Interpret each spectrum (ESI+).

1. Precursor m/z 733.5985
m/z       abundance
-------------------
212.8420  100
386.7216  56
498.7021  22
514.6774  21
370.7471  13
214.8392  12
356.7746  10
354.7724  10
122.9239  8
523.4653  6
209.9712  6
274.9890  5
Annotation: Unassigned. It comes off at 95 s.

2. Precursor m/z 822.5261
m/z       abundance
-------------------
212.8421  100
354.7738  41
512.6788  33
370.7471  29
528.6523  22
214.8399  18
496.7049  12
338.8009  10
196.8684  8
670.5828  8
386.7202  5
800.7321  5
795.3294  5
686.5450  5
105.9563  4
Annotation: No confident match or formula. It comes off at 96 s.

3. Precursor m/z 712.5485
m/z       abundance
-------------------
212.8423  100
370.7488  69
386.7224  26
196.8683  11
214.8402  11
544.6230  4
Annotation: No confident match or formula. It comes off at 97 s.

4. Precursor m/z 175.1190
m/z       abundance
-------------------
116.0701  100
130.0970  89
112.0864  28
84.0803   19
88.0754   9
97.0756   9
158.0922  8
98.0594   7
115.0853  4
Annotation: Best structure, with high confidence: Arginine, NC(N)=NCCCC(N)C(=O)O (C6H14N4O2, [M+H]+). Class: Carboxylic acids and derivatives. Confidence 0.91. It comes off at 97 s.
Possible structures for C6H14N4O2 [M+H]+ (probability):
  Arginine, NC(N)=NCCCC(N)C(=O)O, p=0.91
  not listed, p=0.09
Assigned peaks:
  84.0803 C5H10N+ (CH5N3O2 lost)
  88.0754 C4H10NO+ (C2H5N3O lost)
  97.0756 C5H9N2+ (CH6N2O2 lost)
  98.0594 C5H8NO+ (CH7N3O lost)
  112.0864 C5H10N3+ (CH5NO2 lost)
  115.0853 C5H11N2O+ (CH4N2O lost)
  116.0701 C5H10NO2+ (*CCCC(N)C(=O)O)
  130.0970 C5H12N3O+ (CH3NO lost)
  158.0922 C6H12N3O2+ (NH3 lost)

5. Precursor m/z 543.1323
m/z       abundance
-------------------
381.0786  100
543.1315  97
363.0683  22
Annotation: Composition C21H28NaO15+; not identified further. Confidence 0.93. It comes off at 102 s.
Assigned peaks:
  363.0683 C15H16NaO9+
  381.0786 C15H18NaO10+
  543.1315 C21H28NaO15+ precursor

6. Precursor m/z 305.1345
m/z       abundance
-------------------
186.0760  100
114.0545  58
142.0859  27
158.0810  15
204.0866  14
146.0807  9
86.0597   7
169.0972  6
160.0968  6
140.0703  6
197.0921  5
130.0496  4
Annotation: [M+H]+ of Deoxymugineic acid (DMA) (C12H20N2O7); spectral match. O=C(O)C(O)CCNC(CCN1CCC1C(=O)O)C(=O)O. Class: Carboxylic acids and derivatives. It comes off at 108 s.
Assigned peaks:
  86.0597 C4H8NO+
  114.0545 C5H8NO2+ (*CN1CCC1C(=O)O)
  130.0496 C5H8NO3+
  140.0703 C7H10NO2+
  142.0859 C7H12NO2+
  146.0807 C6H12NO3+
  158.0810 C7H12NO3+
  160.0968 C7H14NO3+
  169.0972 C8H13N2O2+
  186.0760 C8H12NO4+ (*C(CCN1CCC1C(=O)O)C(=O)O)
  197.0921 C9H13N2O3+
  204.0866 C8H14NO5+ (*CCC(NCCC(O)C(=O)O)C(=O)O)

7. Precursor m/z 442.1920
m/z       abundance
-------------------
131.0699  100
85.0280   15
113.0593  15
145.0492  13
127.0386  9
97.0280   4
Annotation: C17H32NO12+; most likely C17H28O12 as [M+NH4]+. No structure assigned. Confidence 0.99. It comes off at 113 s.
Assigned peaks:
  85.0280 C4H5O2+
  97.0280 C5H5O2+
  113.0593 C6H9O2+
  127.0386 C6H7O3+
  131.0699 C6H11O3+
  145.0492 C6H9O4+

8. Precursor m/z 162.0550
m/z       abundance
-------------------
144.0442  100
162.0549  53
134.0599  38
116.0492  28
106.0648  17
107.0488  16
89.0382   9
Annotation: Composition C9H8NO2+; not identified further. Class: Quinolines and derivatives. Confidence 1.00. It comes off at 114 s.
Assigned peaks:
  89.0382 C7H5+ (C2H3NO2 lost)
  106.0648 C7H8N+ (C2O2 lost)
  107.0488 C7H7O+ (C2HNO lost)
  116.0492 C8H6N+ (CH2O2 lost)
  134.0599 C8H8NO+ (CO lost)
  144.0442 C9H6NO+ (H2O lost)
  162.0549 C9H8NO2+ precursor

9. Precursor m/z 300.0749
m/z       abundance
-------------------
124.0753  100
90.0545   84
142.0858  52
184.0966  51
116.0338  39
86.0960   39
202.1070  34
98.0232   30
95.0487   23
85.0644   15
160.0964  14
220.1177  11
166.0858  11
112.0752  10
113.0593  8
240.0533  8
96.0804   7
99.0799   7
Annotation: C9H18NO8S+; most likely C9H17NO8S as [M+H]+. No structure assigned. Class: Carboxylic acids and derivatives. Confidence 0.99. It comes off at 115 s.
Possible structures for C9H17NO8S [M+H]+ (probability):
  CC(C)(COS(=O)(=O)O)C(O)C(=O)NCCC(=O)O (in silico), p=0.14
  CC(C)(CO)C(OS(=O)(=O)O)C(=O)NCCC(=O)O (in silico), p=0.04
  CC(C)(CO)C(O)C(=O)NCCC(=O)OS(=O)(=O)O, p=0.03
  not listed, p=0.79
Assigned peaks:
  85.0644 C5H9O+
  86.0960 C5H12N+
  90.0545 C3H8NO2+
  95.0487 C6H7O+
  96.0804 C6H10N+
  98.0232 C4H4NO2+
  99.0799 C6H11O+
  112.0752 C6H10NO+
  113.0593 C6H9O2+
  116.0338 C4H6NO3+
  124.0753 C7H10NO+
  142.0858 C7H12NO2+
  160.0964 C7H14NO3+
  202.1070 C9H16NO4+ (H2O4S lost)
  220.1177 C9H18NO5+ (SO3 lost)
  240.0533 C7H14NO6S+ (C2H4O2 lost)

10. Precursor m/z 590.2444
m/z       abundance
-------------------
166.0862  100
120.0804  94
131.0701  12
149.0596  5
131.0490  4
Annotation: Composition C26H40NO14+; not identified further. Class: Carboxylic acids and derivatives. Confidence 0.99. It comes off at 115 s.
Assigned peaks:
  120.0804 C8H10N+
  131.0490 C9H7O+
  131.0701 C6H11O3+
  149.0596 C9H9O2+
  166.0862 C9H12NO2+

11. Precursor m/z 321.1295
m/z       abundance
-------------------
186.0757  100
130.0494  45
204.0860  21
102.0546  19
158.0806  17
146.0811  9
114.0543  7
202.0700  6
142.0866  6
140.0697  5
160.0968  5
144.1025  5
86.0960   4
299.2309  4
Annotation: C12H21N2O8+; most likely C12H20N2O8 as [M+H]+. No structure assigned. Class: Carboxylic acids and derivatives. Confidence 0.98. It comes off at 115 s.
Possible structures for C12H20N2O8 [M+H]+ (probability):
  3-epi-3-hydroxy-2'-deoxymugineic acid, O=C(O)C(O)CCNC(CCN1CC(O)C1C(=O)O)C(=O)O, p=0.15
  not listed, p=0.85
Assigned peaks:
  86.0960 C5H12N+
  102.0546 C4H8NO2+
  114.0543 C5H8NO2+
  130.0494 C5H8NO3+
  140.0697 C7H10NO2+
  142.0866 C7H12NO2+
  144.1025 C7H14NO2+
  146.0811 C6H12NO3+
  158.0806 C7H12NO3+
  160.0968 C7H14NO3+
  186.0757 C8H12NO4+
  202.0700 C8H12NO5+
  204.0860 C8H14NO5+

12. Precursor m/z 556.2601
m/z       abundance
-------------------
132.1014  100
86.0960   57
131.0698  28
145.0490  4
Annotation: Tentative composition C23H42NO14+. Confidence 0.81. It comes off at 116 s.
Assigned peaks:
  86.0960 C5H12N+
  131.0698 C6H11O3+
  132.1014 C6H14NO2+
  145.0490 C6H9O4+

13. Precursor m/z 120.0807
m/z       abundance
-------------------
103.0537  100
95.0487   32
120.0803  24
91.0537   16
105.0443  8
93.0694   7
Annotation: Composition C8H10N+; not identified further. Confidence 1.00. It comes off at 116 s.
Assigned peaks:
  91.0537 C7H7+ (CH3N lost)
  93.0694 C7H9+ (HCN lost)
  103.0537 C8H7+ (NH3 lost)
  120.0803 C8H10N+ precursor

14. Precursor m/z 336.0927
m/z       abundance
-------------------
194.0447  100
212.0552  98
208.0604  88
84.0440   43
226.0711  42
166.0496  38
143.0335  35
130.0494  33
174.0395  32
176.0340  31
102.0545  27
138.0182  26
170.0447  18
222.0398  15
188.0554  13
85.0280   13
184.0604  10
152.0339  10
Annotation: Composition C12H18NO10+; not identified further. Class: Carboxylic acids and derivatives. Confidence 0.99. It comes off at 117 s.
Assigned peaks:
  84.0440 C4H6NO+
  85.0280 C4H5O2+
  102.0545 C4H8NO2+
  130.0494 C5H8NO3+
  138.0182 C6H4NO3+
  143.0335 C6H7O4+
  152.0339 C7H6NO3+
  166.0496 C8H8NO3+
  170.0447 C7H8NO4+
  174.0395 C6H8NO5+
  176.0340 C9H6NO3+
  184.0604 C8H10NO4+
  188.0554 C7H10NO5+
  194.0447 C9H8NO4+
  208.0604 C10H10NO4+
  212.0552 C9H10NO5+
  222.0398 C10H8NO5+
  226.0711 C10H12NO5+

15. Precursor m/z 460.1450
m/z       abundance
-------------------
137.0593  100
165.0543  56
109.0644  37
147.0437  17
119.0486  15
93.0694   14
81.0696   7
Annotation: Formula only (level 4): C19H22O12, [M+NH4]+. It comes off at 117 s.
Assigned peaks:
  81.0696 C6H9+
  93.0694 C7H9+
  109.0644 C7H9O+
  119.0486 C8H7O+
  137.0593 C8H9O2+
  147.0437 C9H7O2+
  165.0543 C9H9O3+

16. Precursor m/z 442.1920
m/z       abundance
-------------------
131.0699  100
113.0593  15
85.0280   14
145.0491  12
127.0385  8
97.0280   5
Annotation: C17H32NO12+; most likely C17H28O12 as [M+NH4]+. No structure assigned. Confidence 0.99. It comes off at 117 s.
Assigned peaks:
  85.0280 C4H5O2+
  97.0280 C5H5O2+
  113.0593 C6H9O2+
  127.0385 C6H7O3+
  131.0699 C6H11O3+
  145.0491 C6H9O4+

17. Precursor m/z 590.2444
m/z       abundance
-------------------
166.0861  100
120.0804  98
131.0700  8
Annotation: Composition C26H40NO14+; not identified further. Class: Carboxylic acids and derivatives. Confidence 0.99. It comes off at 119 s.
Assigned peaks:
  120.0804 C8H10N+
  131.0700 C6H11O3+
  166.0861 C9H12NO2+

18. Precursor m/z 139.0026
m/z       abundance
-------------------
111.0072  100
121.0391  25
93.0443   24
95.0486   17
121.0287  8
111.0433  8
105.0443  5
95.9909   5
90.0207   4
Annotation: Composition C6H3O4+; not identified further. Confidence 0.98. It comes off at 119 s.
Assigned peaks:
  111.0072 C5H3O3+ (CO lost)

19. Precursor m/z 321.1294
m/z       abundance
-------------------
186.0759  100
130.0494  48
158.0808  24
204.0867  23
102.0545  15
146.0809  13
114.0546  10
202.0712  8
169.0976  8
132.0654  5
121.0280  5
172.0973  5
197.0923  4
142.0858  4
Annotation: C12H21N2O8+; most likely C12H20N2O8 as [M+H]+. No structure assigned. Class: Carboxylic acids and derivatives. Confidence 0.98. It comes off at 119 s.
Possible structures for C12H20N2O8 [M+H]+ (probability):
  3-epi-3-hydroxy-2'-deoxymugineic acid, O=C(O)C(O)CCNC(CCN1CC(O)C1C(=O)O)C(=O)O, p=0.15
  not listed, p=0.85
Assigned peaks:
  102.0545 C4H8NO2+
  114.0546 C5H8NO2+
  121.0280 C7H5O2+
  130.0494 C5H8NO3+
  132.0654 C5H10NO3+
  142.0858 C7H12NO2+
  146.0809 C6H12NO3+
  158.0808 C7H12NO3+
  169.0976 C8H13N2O2+
  172.0973 C8H14NO3+
  186.0759 C8H12NO4+
  197.0923 C9H13N2O3+
  202.0712 C8H12NO5+
  204.0867 C8H14NO5+

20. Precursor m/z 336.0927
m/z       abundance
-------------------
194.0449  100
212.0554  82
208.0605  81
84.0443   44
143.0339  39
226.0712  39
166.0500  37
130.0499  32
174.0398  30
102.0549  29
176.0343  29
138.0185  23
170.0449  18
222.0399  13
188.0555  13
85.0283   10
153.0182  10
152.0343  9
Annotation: C12H18NO10+; most likely C12H17NO10 as [M+H]+. No structure assigned. Class: Carboxylic acids and derivatives. Confidence 0.99. It comes off at 120 s.
Possible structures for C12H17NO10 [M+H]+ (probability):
  COC(=O)CC(O)(CC(=O)O)C(=O)NC(CCC(=O)O)C(=O)O (in silico), p=0.08
  COC(=O)C(O)(CC(=O)O)CC(=O)NC(CCC(=O)O)C(=O)O (in silico), p=0.07
  not listed, p=0.85
Assigned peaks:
  84.0443 C4H6NO+
  85.0283 C4H5O2+
  102.0549 C4H8NO2+
  130.0499 C5H8NO3+
  138.0185 C6H4NO3+
  143.0339 C6H7O4+
  152.0343 C7H6NO3+
  153.0182 C7H5O4+
  166.0500 C8H8NO3+
  170.0449 C7H8NO4+
  174.0398 C6H8NO5+
  176.0343 C9H6NO3+
  188.0555 C7H10NO5+
  194.0449 C9H8NO4+
  208.0605 C10H10NO4+
  212.0554 C9H10NO5+
  222.0399 C10H8NO5+
  226.0712 C10H12NO5+

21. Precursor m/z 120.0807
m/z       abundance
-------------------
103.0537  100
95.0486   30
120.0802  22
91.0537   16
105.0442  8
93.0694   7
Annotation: Composition C8H10N+; not identified further. Confidence 1.00. It comes off at 120 s.
Assigned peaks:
  91.0537 C7H7+ (CH3N lost)
  93.0694 C7H9+ (HCN lost)
  103.0537 C8H7+ (NH3 lost)
  120.0802 C8H10N+ precursor

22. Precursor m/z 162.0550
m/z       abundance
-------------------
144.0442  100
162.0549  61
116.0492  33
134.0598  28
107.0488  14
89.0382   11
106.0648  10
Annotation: C9H8NO2+; most likely C9H7NO2 as [M+H]+. No structure assigned. Confidence 0.95. It comes off at 121 s.
Possible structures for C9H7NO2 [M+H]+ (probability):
  2,4-Quinolinediol, Oc1cc(O)c2ccccc2n1, p=0.13
  2,8-Quinolinediol, O=c1ccc2cccc(O)c2[nH]1, p=0.06
  quinoline-2,6-diol, Oc1ccc2nc(O)ccc2c1, p=0.04
  7-hydroxy-1H-quinolin-2-one, O=c1ccc2ccc(O)cc2[nH]1, p=0.04
  not listed, p=0.73
Assigned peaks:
  89.0382 C7H5+ (C2H3NO2 lost)
  106.0648 C7H8N+ (C2O2 lost)
  107.0488 C7H7O+ (C2HNO lost)
  116.0492 C8H6N+ (CH2O2 lost)
  134.0598 C8H8NO+ (CO lost)
  144.0442 C9H6NO+ (H2O lost)
  162.0549 C9H8NO2+ precursor

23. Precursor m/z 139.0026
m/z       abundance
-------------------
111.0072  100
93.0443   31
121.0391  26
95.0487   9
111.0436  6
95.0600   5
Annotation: Composition C6H3O4+; not identified further. Confidence 0.98. It comes off at 122 s.
Assigned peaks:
  111.0072 C5H3O3+ (CO lost)

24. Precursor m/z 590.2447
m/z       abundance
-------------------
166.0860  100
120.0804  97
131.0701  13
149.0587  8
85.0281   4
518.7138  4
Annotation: C26H40NO14+; most likely C26H39NO14 as [M+H]+. No structure assigned. Class: Carboxylic acids and derivatives. Confidence 0.96. It comes off at 123 s.
Assigned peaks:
  85.0281 C4H5O2+
  120.0804 C8H10N+
  131.0701 C6H11O3+
  149.0587 C9H9O2+
  166.0860 C9H12NO2+

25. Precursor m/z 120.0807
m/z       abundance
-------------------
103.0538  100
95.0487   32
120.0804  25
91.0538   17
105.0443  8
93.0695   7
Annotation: Composition C8H10N+; not identified further. May be an in-source fragment. Confidence 1.00. It comes off at 124 s.
Assigned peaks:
  91.0538 C7H7+ (CH3N lost)
  93.0695 C7H9+ (HCN lost)
  103.0538 C8H7+ (NH3 lost)
  120.0804 C8H10N+ precursor

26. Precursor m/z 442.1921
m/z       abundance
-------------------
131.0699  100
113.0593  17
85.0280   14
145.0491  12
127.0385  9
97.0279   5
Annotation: C17H32NO12+; most likely C17H28O12 as [M+NH4]+. No structure assigned. Confidence 0.99. It comes off at 125 s.
Assigned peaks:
  85.0280 C4H5O2+
  97.0279 C5H5O2+
  113.0593 C6H9O2+
  127.0385 C6H7O3+
  131.0699 C6H11O3+
  145.0491 C6H9O4+

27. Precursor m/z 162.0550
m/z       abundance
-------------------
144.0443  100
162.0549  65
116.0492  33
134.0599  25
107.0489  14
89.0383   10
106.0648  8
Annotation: C9H8NO2+; most likely C9H7NO2 as [M+H]+. No structure assigned. Confidence 0.95. It comes off at 125 s.
Possible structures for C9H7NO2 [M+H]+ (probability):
  2,4-Quinolinediol, Oc1cc(O)c2ccccc2n1, p=0.13
  2,8-Quinolinediol, O=c1ccc2cccc(O)c2[nH]1, p=0.06
  quinoline-2,6-diol, Oc1ccc2nc(O)ccc2c1, p=0.04
  7-hydroxy-1H-quinolin-2-one, O=c1ccc2ccc(O)cc2[nH]1, p=0.04
  not listed, p=0.73
Assigned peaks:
  89.0383 C7H5+ (C2H3NO2 lost)
  106.0648 C7H8N+ (C2O2 lost)
  107.0489 C7H7O+ (C2HNO lost)
  116.0492 C8H6N+ (CH2O2 lost)
  134.0599 C8H8NO+ (CO lost)
  144.0443 C9H6NO+ (H2O lost)
  162.0549 C9H8NO2+ precursor

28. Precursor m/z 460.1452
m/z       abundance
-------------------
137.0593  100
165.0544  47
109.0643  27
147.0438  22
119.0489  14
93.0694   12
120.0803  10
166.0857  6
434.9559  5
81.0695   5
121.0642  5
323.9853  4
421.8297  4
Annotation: Formula C19H22O12 ([M+NH4]+), rings plus double bonds: 9. No structure assigned. It comes off at 127 s.
Assigned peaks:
  81.0695 C6H9+
  93.0694 C7H9+
  109.0643 C7H9O+
  119.0489 C8H7O+
  121.0642 C8H9O+
  137.0593 C8H9O2+
  147.0438 C9H7O2+
  165.0544 C9H9O3+
  166.0857 C9H12NO2+

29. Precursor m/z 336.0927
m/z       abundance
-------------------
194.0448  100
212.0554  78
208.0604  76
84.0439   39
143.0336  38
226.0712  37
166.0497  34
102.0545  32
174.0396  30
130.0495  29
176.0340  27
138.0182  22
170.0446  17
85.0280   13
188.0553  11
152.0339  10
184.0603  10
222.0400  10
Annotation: C12H18NO10+; most likely C12H17NO10 as [M+H]+. No structure assigned. Class: Carboxylic acids and derivatives. Confidence 0.99. It comes off at 128 s.
Possible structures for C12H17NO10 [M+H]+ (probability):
  COC(=O)CC(O)(CC(=O)O)C(=O)NC(CCC(=O)O)C(=O)O (in silico), p=0.08
  COC(=O)C(O)(CC(=O)O)CC(=O)NC(CCC(=O)O)C(=O)O (in silico), p=0.07
  not listed, p=0.85
Assigned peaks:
  84.0439 C4H6NO+
  85.0280 C4H5O2+
  102.0545 C4H8NO2+
  130.0495 C5H8NO3+
  138.0182 C6H4NO3+
  143.0336 C6H7O4+
  152.0339 C7H6NO3+
  166.0497 C8H8NO3+
  170.0446 C7H8NO4+
  174.0396 C6H8NO5+
  176.0340 C9H6NO3+
  184.0603 C8H10NO4+
  188.0553 C7H10NO5+
  194.0448 C9H8NO4+
  208.0604 C10H10NO4+
  212.0554 C9H10NO5+
  222.0400 C10H8NO5+
  226.0712 C10H12NO5+

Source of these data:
Sample origin: Sorghum bicolor
MS platform: Orbitrap Fusion
This injection: material: root; method: HSS T3 reversed-phase LC, positive ESI, Orbitrap Fusion; strain: accession PI56
Dataset: Sorghum Root Metabolomics
Accession: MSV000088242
